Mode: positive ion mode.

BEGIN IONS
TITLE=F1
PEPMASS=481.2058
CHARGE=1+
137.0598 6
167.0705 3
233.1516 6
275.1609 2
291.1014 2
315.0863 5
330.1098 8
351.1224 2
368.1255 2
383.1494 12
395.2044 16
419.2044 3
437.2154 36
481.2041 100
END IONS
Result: Likely formula C22H34O10 ([M+Na]+, ion C22H34NaO10+). Confidence 0.97. Eluted at 581 s.
Peak assignments: 137.0598 C8H9O2+ | 167.0705 C9H11O3+ | 233.1516 C13H22NaO2+ | 275.1609 C15H24NaO3+ | 395.2044 C19H32NaO7+ | 419.2044 C21H32NaO7+ | 437.2154 C21H34NaO8+ | 481.2041 C22H34NaO10+ precursor

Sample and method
Species named by the depositors: Solanum lycopersicum
MS platform: Q Exactive
Method: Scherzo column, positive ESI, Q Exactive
Material: soil
Extract: methanol-water (1:1)
Dataset: Tomato Endophyte Positive Mode
Accession: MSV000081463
